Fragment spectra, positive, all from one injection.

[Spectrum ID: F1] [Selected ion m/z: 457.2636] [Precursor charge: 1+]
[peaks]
73.0286  6 C3H5O2+
86.0965  3
87.0441  100 C4H7O2+
89.0597  40 C4H9O2+
113.0596  3
115.0753  20 C6H11O2+
131.0703  3
133.0859  19
177.1121  4 C8H17O4+
//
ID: Composition C20H41O11+; not identified further. Likely class: Organooxygen compounds. It comes off at 3.1 min.

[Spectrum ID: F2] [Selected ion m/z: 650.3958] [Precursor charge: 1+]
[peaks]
59.0494  4 C3H7O+
70.0654  7
81.0335  6 C5H5O+
83.0491  4 C5H7O+
86.0964  6
87.0441  44 C4H7O2+
89.0597  100 C4H9O2+
95.0491  4 C6H7O+
103.0389  98 C4H7O3+
113.0595  14 C6H9O2+
131.0703  11 C6H11O3+
133.0858  67
147.0651  13 C6H11O4+
175.0973  5 C8H15O4+
177.1120  16 C8H17O4+
191.0913  7 C8H15O5+
236.1759  5
447.3486  6
//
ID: Ion C28H60NO15+, likely [M+NH4]+ of C28H56O15; structure open. Likely class: Carboxylic acids and derivatives. It comes off at 3.1 min.
Candidates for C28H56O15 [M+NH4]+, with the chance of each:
- CCOC(=O)COCCOCCOCCOCCOCCOCCOCCOCCOCCOCCOCCOCCO (in silico), p=0.06
- COC(=O)CCOCCOCCOCCOCCOCCOCCOCCOCCOCCOCCOCCOCCO, p=0.04
- something else, p=0.90

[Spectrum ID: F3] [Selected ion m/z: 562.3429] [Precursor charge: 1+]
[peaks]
70.0654  7
73.0286  37 C3H5O2+
86.0965  4
87.0441  40 C4H7O2+
89.0597  100 C4H9O2+
103.0389  15 C4H7O3+
113.0597  8 C6H9O2+
131.0703  8 C6H11O3+
133.0859  59
177.1122  14 C8H17O4+
180.1014  3
187.1076  5
447.3459  4
459.2798  6 C20H43O11+
//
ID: Ion C24H52NO13+, likely [M+NH4]+ of C24H48O13; structure open. It comes off at 3.1 min.
Candidates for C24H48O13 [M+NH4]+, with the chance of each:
- COC(=O)CCOCCOCCOCCOCCOCCOCCOCCOCCOCCOCCO, p=0.40
- O=C(O)CCCOCCOCCOCCOCCOCCOCCOCCOCCOCCOCCO (in silico), p=0.04
- something else, p=0.56

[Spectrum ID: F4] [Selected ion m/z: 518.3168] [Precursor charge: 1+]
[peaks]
87.0440  100 C4H7O2+
89.0596  22 C4H9O2+
131.0702  3
133.0858  12
//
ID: Ion C22H48NO12+, likely [M+NH4]+ of C22H44O12; structure open. Likely class: Carboxylic acids and derivatives. It comes off at 3.2 min.
Candidates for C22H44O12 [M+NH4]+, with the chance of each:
- CC(=O)OCCOCCOCCOCCOCCOCCOCCOCCOCCOCCO (in silico), p=0.21
- COC(=O)CCOCCOCCOCCOCCOCCOCCOCCOCCOCCO, p=0.03
- something else, p=0.76

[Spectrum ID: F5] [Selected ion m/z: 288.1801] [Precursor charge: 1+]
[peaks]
70.0654  6 C4H8N+
72.0811  5 C4H10N+
73.0287  9 C3H5O2+
79.0544  27 C6H7+
84.0810  5 C5H10N+
85.0285  17 C4H5O2+
86.0965  5 C5H12N+
93.0699  15 C7H9+
96.0443  5 C5H6NO+
100.0757  100 C5H10NO+
105.0699  8 C8H9+
107.0855  78 C8H11+
121.1012  14 C9H13+
122.0270  32
125.0960  5 C8H13O+
149.0961  27 C10H13O+
167.1066  5 C10H15O2+
257.0729  5
//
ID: Composition C14H26NO5+; not identified further. It comes off at 3.2 min.

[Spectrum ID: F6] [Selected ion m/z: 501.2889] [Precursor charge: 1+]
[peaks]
73.0286  5 C3H5O2+
86.0966  4
87.0441  100 C4H7O2+
89.0598  44 C4H9O2+
113.0597  6 C6H9O2+
115.0754  15 C6H11O2+
131.0704  5 C6H11O3+
133.0859  21
170.0601  4
177.1124  5 C8H17O4+
//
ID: Composition C22H45O12+; not identified further. It comes off at 3.2 min.

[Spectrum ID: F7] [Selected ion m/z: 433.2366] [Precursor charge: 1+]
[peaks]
60.0812  19 C3H10N+
67.0546  5 C5H7+
81.0700  8 C6H9+
84.0809  4 C5H10N+
85.0285  100 C4H5O2+
89.0598  3
95.0491  3
109.1012  7 C8H13+
122.0270  7 C3H8NO2S+
123.1168  10 C9H15+
130.0863  22 C6H12NO2+
133.1013  4
144.1020  21 C7H14NO2+
151.1118  12 C10H15O+
169.1223  10 C10H17O2+
253.1433  30 C14H21O4+
298.2007  4 C16H28NO4+
433.2370  59 C20H37N2O6S+ (precursor)
//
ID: Ion C20H37N2O6S+, likely [M+H]+ of C20H36N2O6S; structure open. It comes off at 3.2 min.
Candidates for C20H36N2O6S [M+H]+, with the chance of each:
- CCCCCC=CC(CC(=O)OC(CC(=O)[O-])C[N+](C)(C)C)SCC(N)C(=O)O (in silico), p=0.14
- CCCCCC=CC(CC(=O)OC(CCC(=O)[O-])[N+](C)(C)C)SCC(N)C(=O)O (in silico), p=0.03
- something else, p=0.83

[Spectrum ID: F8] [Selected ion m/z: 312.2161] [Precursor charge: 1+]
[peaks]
60.0812  14 C3H10N+
67.0546  3
81.0700  4
85.0285  100 C4H5O2+
109.1012  8 C8H13+
123.1168  3
133.1011  3
144.1019  3
151.1117  3
253.1434  6 C14H21O4+ (C3H9N lost)
312.2163  38 C17H30NO4+ (precursor)
//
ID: Lipid: CAR 10:2 (C17H29NO4, [M+H]+). It comes off at 3.2 min.

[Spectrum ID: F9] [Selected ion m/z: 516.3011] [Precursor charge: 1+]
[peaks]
59.0496  12 C3H7O+
86.0964  9
87.0441  36 C4H7O2+
89.0597  100 C4H9O2+
103.0389  40 C4H7O3+
103.0753  11 C5H11O2+
111.0442  7 C6H7O2+
131.0705  10 C6H11O3+
133.0859  57
155.0702  22 C8H11O3+
166.0894  8
173.0808  43 C8H13O4+
177.1122  16 C8H17O4+
180.1019  12 C10H14NO2+
188.1034  7
217.1069  8 C10H17O5+
261.1328  9 C12H21O6+
447.3464  7
//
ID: Ion C22H46NO12+, likely [M+NH4]+ of C22H42O12; structure open. It comes off at 3.2 min.
Candidates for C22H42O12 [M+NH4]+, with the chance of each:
- O=C(O)CCCCC(=O)OCCOCCOCCOCCOCCOCCOCCOCCO, p=0.49
- something else, p=0.51

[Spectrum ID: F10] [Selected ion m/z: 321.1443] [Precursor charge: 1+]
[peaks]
86.0964  3
138.0913  6 C8H12NO+
164.0705  5 C9H10NO2+
229.1335  11 C14H17N2O+ (C2H4O4 lost)
230.1175  7 C14H16NO2+ (C2H5NO3 lost)
257.1282  100 C15H17N2O2+ (CH2O2 + H2O lost)
258.1115  69 C15H16NO3+ (CH5NO2 lost)
259.1153  5
259.1440  5 C15H19N2O2+ (CH2O3 lost)
285.1227  12 C16H17N2O3+ (2 H2O lost)
286.1059  12
303.1332  38 C16H19N2O4+ (H2O lost)
304.1168  79 C16H18NO5+ (NH3 lost)
305.1204  7
//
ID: Composition C16H21N2O5+; not identified further. It comes off at 3.3 min.

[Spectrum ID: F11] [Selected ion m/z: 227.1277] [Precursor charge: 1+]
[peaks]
55.0183  10 C3H3O+
69.0702  10 C5H9+
85.0648  10 C5H9O+
93.0698  8 C7H9+
95.0855  14 C7H11+
97.0648  14 C6H9O+
105.0698  9 C8H9+
107.0855  33 C8H11+
121.1011  12 C9H13+
123.0803  10 C8H11O+
135.1167  8 C10H15+ (C2H4O4 lost)
145.1012  8 C11H13+ (CH6O4 lost)
151.0753  13 C9H11O2+ (C3H8O2 lost)
163.1117  24 C11H15O+ (CH2O2 + H2O lost)
167.1065  10 C10H15O2+ (C2H4O2 lost)
169.0859  100 C9H13O3+ (C3H6O lost)
181.1221  11 C11H17O2+ (CH2O2 lost)
191.1066  8 C12H15O2+ (2 H2O lost)
//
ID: Composition C12H19O4+; not identified further. It comes off at 3.3 min.

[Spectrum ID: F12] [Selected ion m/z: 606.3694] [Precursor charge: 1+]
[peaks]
87.0440  100 C4H7O2+
89.0596  26 C4H9O2+
131.0702  4 C6H11O3+
133.0858  15
177.1120  3
//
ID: Ion C26H56NO14+, likely [M+NH4]+ of C26H52O14; structure open. Likely class: Carboxylic acids and derivatives. It comes off at 3.3 min.
Candidates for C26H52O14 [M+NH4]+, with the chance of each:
- CC(=O)OCCOCCOCCOCCOCCOCCOCCOCCOCCOCCOCCOCCO (in silico), p=0.23
- something else, p=0.77

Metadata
Species: Homo sapiens
MS platform: Q Exactive
Study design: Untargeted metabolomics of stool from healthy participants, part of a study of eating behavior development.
Method: C18 RP-UHPLC, Q Exactive, positive mode
Clinical group: healthy
Material: stool
Extract: ethanol-water (9:1)
Project: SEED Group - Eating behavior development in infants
